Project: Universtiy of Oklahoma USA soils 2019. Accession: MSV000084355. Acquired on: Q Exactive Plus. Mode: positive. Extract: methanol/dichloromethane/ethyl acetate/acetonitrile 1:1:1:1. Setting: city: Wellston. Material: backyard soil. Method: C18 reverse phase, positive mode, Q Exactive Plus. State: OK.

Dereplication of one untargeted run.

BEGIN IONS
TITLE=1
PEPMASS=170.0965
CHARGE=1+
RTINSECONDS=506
170.0963 100 C12H12N+ (precursor)
93.0576 24 C6H7N+•
92.0499 17 C6H6N+ (C6H6 lost)
153.0702 1 C12H9+ (NH3 lost)
128.9503 1
65.0393 1
84.9002 1
END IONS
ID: The ion is C12H12N+. Likely class: Benzene and substituted derivatives.

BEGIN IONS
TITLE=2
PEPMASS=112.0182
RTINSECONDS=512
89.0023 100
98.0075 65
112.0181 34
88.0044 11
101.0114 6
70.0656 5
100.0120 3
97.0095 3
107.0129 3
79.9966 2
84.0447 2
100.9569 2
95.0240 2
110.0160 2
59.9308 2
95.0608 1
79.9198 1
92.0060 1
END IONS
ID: Not annotated.

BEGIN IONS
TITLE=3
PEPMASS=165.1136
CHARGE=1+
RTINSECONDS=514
165.1135 100 C8H13N4+ (precursor)
83.0609 99 C4H7N2+ (C4H6N2 lost)
148.0868 93 C8H10N3+ (NH3 lost)
107.0606 68 C6H7N2+ (C2H6N2 lost)
124.0870 45 C6H10N3+ (C2H3N lost)
66.0344 22 C4H4N+ (C4H9N3 lost)
59.0611 15 C2H7N2+ (C6H6N2 lost)
79.0234 2
71.9830 2
END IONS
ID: The ion is C8H13N4+.

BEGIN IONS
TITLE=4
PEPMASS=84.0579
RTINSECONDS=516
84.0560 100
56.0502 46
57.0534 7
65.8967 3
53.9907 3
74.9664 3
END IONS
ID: Unassigned.

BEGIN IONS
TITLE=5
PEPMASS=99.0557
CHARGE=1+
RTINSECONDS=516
99.0556 100 C4H7N2O+ (precursor)
57.0453 18 C2H5N2+ (C2H2O lost)
82.0658 10
81.0451 7 C4H5N2+ (H2O lost)
END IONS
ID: Ion C4H7N2O+, likely [M+H]+ of C4H6N2O; structure open.

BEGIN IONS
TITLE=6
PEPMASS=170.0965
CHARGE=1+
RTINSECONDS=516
170.0962 100 C12H12N+ (precursor)
93.0576 26 C6H7N+•
92.0498 16 C6H6N+ (C6H6 lost)
153.0693 1 C12H9+ (NH3 lost)
133.0758 1
101.0629 1
59.9492 1
END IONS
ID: The ion is C12H12N+. Likely class: Benzene and substituted derivatives.

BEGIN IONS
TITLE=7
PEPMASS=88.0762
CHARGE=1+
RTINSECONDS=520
88.0761 100 C4H10NO+ (precursor)
70.0656 41 C4H8N+ (H2O lost)
71.0499 2 C4H7O+ (NH3 lost)
END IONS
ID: Ion C4H10NO+, likely [M+H]+ of C4H9NO; structure open.
Chance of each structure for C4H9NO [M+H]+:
- 3-iminobutan-2-ol, CC(=N)C(C)O, p=0.13
- 4-iminobutan-2-ol, CC(O)CC=N, p=0.08
- 4-iminobutan-1-ol, N=CCCCO, p=0.05
- not listed, p=0.74

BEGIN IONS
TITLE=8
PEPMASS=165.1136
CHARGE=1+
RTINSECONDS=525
148.0868 100 C8H10N3+ (NH3 lost)
165.1134 96 C8H13N4+ (precursor)
83.0608 86 C4H7N2+ (C4H6N2 lost)
107.0606 73 C6H7N2+ (C2H6N2 lost)
124.0871 35 C6H10N3+ (C2H3N lost)
66.0344 13 C4H4N+ (C4H9N3 lost)
59.0611 12 C2H7N2+ (C6H6N2 lost)
123.0924 2
81.0704 2
END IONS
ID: The ion is C8H13N4+.

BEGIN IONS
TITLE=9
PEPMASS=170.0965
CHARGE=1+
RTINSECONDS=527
170.0962 100 C12H12N+ (precursor)
93.0576 22 C6H7N+•
92.0498 17 C6H6N+ (C6H6 lost)
153.0694 1
65.0391 1
END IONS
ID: The ion is C12H12N+. Likely class: Benzene and substituted derivatives.

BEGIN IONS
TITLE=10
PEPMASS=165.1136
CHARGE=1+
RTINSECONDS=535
165.1135 100 C8H13N4+ (precursor)
148.0867 94 C8H10N3+ (NH3 lost)
107.0606 83 C6H7N2+ (C2H6N2 lost)
83.0608 82 C4H7N2+ (C4H6N2 lost)
124.0869 42 C6H10N3+ (C2H3N lost)
66.0344 15 C4H4N+ (C4H9N3 lost)
147.0447 14
59.0611 11 C2H7N2+ (C6H6N2 lost)
119.0494 7
123.0923 3
59.0901 1
END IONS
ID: The ion is C8H13N4+.

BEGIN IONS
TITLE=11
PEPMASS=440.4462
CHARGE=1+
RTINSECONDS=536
440.4454 100 C28H58NO2+ (precursor)
226.2524 51 C15H32N+
241.2157 49 C15H29O2+ (C13H29N lost)
57.0706 24 C4H9+
244.2636 16 C15H34NO+ (C13H24O lost)
71.0860 15 C5H11+
95.0857 6 C7H11+
85.1014 6 C6H13+
62.0607 3 C2H8NO+
81.0704 2 C6H9+
226.2299 2
58.0659 2
69.0704 2
433.7833 2
END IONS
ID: Ion C28H58NO2+, likely [M+H]+ of C28H57NO2; structure open. Likely class: Fatty Acyls.

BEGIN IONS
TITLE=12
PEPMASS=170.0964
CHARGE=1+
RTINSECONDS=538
170.0963 100 C12H12N+ (precursor)
93.0576 28 C6H7N+•
92.0499 19 C6H6N+ (C6H6 lost)
153.0697 1
65.0390 1
END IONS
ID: The ion is C12H12N+. Likely class: Benzene and substituted derivatives.

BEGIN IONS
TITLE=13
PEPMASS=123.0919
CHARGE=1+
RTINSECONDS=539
123.0917 100 C7H11N2+ (precursor)
82.0655 6 C5H8N+ (C2H3N lost)
80.0500 4 C5H6N+ (C2H5N lost)
81.0703 1 C6H9+ (CH2N2 lost)
82.0530 1
95.0494 1
108.0683 1 C6H8N2+•
87.9632 1
END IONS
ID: The ion is C7H11N2+.

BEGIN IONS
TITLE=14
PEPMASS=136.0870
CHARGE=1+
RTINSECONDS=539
136.0866 100 C7H10N3+ (precursor)
109.0763 46 C6H9N2+ (HCN lost)
91.0544 28
95.0609 20 C5H7N2+ (C2H3N lost)
96.0687 19
119.0605 7 C7H7N2+ (NH3 lost)
69.9793 4
END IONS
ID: The ion is C7H10N3+.

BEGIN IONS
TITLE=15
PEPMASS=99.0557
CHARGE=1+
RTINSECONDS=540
99.0556 100 C4H7N2O+ (precursor)
56.0502 24 C3H6N+ (HNCO lost)
57.0454 23 C2H5N2+ (C2H2O lost)
82.0655 17
81.0452 8 C4H5N2+ (H2O lost)
72.0451 6 C3H6NO+ (HCN lost)
71.0609 6 C3H7N2+ (CO lost)
58.0295 5 C2H4NO+ (C2H3N lost)
58.0659 4
END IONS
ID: Ion C4H7N2O+, likely [M+H]+ of C4H6N2O; structure open.

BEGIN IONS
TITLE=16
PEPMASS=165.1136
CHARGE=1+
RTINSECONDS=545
165.1136 100 C8H13N4+ (precursor)
148.0868 91 C8H10N3+ (NH3 lost)
83.0608 89 C4H7N2+ (C4H6N2 lost)
107.0606 79 C6H7N2+ (C2H6N2 lost)
124.0870 47 C6H10N3+ (C2H3N lost)
66.0344 18 C4H4N+ (C4H9N3 lost)
59.0611 11 C2H7N2+ (C6H6N2 lost)
122.0713 3
123.0916 3
121.0109 2
109.1011 2
123.0796 2
81.0707 2
END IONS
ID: The ion is C8H13N4+.

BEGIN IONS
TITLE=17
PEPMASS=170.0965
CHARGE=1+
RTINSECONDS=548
170.0963 100 C12H12N+ (precursor)
93.0577 24 C6H7N+•
92.0499 19 C6H6N+ (C6H6 lost)
153.0698 2 C12H9+ (NH3 lost)
65.0393 1 C5H5+ (C7H7N lost)
133.0760 1
END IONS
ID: The ion is C12H12N+. Likely class: Benzene and substituted derivatives.

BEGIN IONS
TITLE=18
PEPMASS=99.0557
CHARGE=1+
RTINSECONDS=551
99.0556 100 C4H7N2O+ (precursor)
56.0502 24 C3H6N+ (HNCO lost)
82.0655 21
57.0454 16 C2H5N2+ (C2H2O lost)
81.0452 10 C4H5N2+ (H2O lost)
58.0293 10 C2H4NO+ (C2H3N lost)
58.0659 6
72.0450 5 C3H6NO+ (HCN lost)
54.0346 3 C3H4N+ (CH3NO lost)
END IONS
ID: The ion is C4H7N2O+.

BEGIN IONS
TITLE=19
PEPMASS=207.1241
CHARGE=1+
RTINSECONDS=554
165.1136 100 C8H13N4+ (C2H2O lost)
115.9642 79
148.0868 55 C8H10N3+ (C2H5NO lost)
83.0609 51 C4H7N2+ (C6H8N2O lost)
207.1242 50 C10H15N4O+ (precursor)
124.0872 49 C6H10N3+ (C4H5NO lost)
166.0973 25 C8H12N3O+ (C2H3N lost)
116.9721 25
156.9905 23
73.0654 19 C4H9O+ (C6H6N4 lost)
133.9747 17
107.0608 7 C6H7N2+ (C4H8N2O lost)
80.9483 7
66.0343 6 C4H4N+ (C6H11N3O lost)
149.0708 5 C8H9N2O+ (C2H6N2 lost)
84.0450 5 C4H6NO+ (C6H9N3 lost)
190.0967 5 C10H12N3O+ (NH3 lost)
END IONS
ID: The ion is C10H15N4O+.

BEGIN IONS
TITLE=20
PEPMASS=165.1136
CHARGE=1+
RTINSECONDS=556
165.1134 100 C8H13N4+ (precursor)
83.0608 82 C4H7N2+ (C4H6N2 lost)
148.0868 74 C8H10N3+ (NH3 lost)
107.0606 59 C6H7N2+ (C2H6N2 lost)
124.0869 47 C6H10N3+ (C2H3N lost)
59.0610 17 C2H7N2+ (C6H6N2 lost)
66.0344 13 C4H4N+ (C4H9N3 lost)
122.0713 7 C6H8N3+ (C2H5N lost)
81.0453 3
123.0918 3
123.0666 3
124.0503 2
97.0765 2
83.0245 2
70.0657 2
110.0714 2
109.1013 2
56.0501 2
125.0947 2
82.0658 1
123.0791 1
END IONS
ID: The ion is C8H13N4+.

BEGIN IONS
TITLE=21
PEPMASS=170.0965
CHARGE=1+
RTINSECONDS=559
170.0963 100 C12H12N+ (precursor)
93.0576 27 C6H7N+•
92.0499 18 C6H6N+ (C6H6 lost)
65.0392 1 C5H5+ (C7H7N lost)
153.0696 1 C12H9+ (NH3 lost)
98.0716 1
END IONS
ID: The ion is C12H12N+. Likely class: Benzene and substituted derivatives.

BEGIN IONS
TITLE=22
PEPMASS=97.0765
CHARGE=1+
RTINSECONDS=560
97.0764 100 C5H9N2+ (precursor)
56.0502 23 C3H6N+ (C2H3N lost)
70.0657 12 C4H8N+ (HCN lost)
80.0500 4 C5H6N+ (NH3 lost)
82.0529 2
54.0346 2 C3H4N+ (C2H5N lost)
69.0453 2 C3H5N2+ (C2H4 lost)
68.0501 2 C4H6N+ (CH3N lost)
57.0580 1
END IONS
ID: The ion is C5H9N2+.

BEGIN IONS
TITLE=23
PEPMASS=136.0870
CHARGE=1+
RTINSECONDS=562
136.0868 100 C7H10N3+ (precursor)
109.0762 41 C6H9N2+ (HCN lost)
95.0608 25 C5H7N2+ (C2H3N lost)
68.0501 19 C4H6N+ (C3H4N2 lost)
96.0684 17
91.0546 13
109.0109 9
54.0346 7 C3H4N+ (C4H6N2 lost)
119.0599 4 C7H7N2+ (NH3 lost)
121.0887 2
57.0450 2 C2H5N2+ (C5H5N lost)
END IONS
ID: The ion is C7H10N3+.

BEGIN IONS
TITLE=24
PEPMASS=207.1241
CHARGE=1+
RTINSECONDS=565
165.1133 100 C8H13N4+ (C2H2O lost)
207.1242 67 C10H15N4O+ (precursor)
115.9642 55
83.0608 55 C4H7N2+ (C6H8N2O lost)
124.0867 50 C6H10N3+ (C4H5NO lost)
148.0865 50 C8H10N3+ (C2H5NO lost)
166.0978 28 C8H12N3O+ (C2H3N lost)
156.9902 17
190.0970 14 C10H12N3O+ (NH3 lost)
116.9721 13
73.0653 9 C4H9O+ (C6H6N4 lost)
133.9746 8
66.0344 8 C4H4N+ (C6H11N3O lost)
84.0447 8 C4H6NO+ (C6H9N3 lost)
107.0609 6 C6H7N2+ (C4H8N2O lost)
184.0011 6
165.9910 5
138.9792 4
84.9484 3
END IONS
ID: The ion is C10H15N4O+.

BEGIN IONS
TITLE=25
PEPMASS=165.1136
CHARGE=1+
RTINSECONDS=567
165.1135 100 C8H13N4+ (precursor)
83.0608 87 C4H7N2+ (C4H6N2 lost)
148.0867 77 C8H10N3+ (NH3 lost)
107.0606 55 C6H7N2+ (C2H6N2 lost)
124.0870 50 C6H10N3+ (C2H3N lost)
66.0344 12 C4H4N+ (C4H9N3 lost)
59.0610 11 C2H7N2+ (C6H6N2 lost)
122.0711 10 C6H8N3+ (C2H5N lost)
123.0918 9 C7H11N2+ (CH2N2 lost)
83.0246 8
56.0502 7 C3H6N+ (C5H7N3 lost)
97.0765 6 C5H9N2+ (C3H4N2 lost)
124.0507 6
123.0666 5 C5H7N4+ (C3H6 lost)
81.0452 5 C4H5N2+ (C4H8N2 lost)
125.0947 4
111.0917 4 C6H11N2+ (C2H2N2 lost)
82.0655 2
70.0657 2
138.1026 2
68.0501 2
98.0714 2
END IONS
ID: The ion is C8H13N4+.
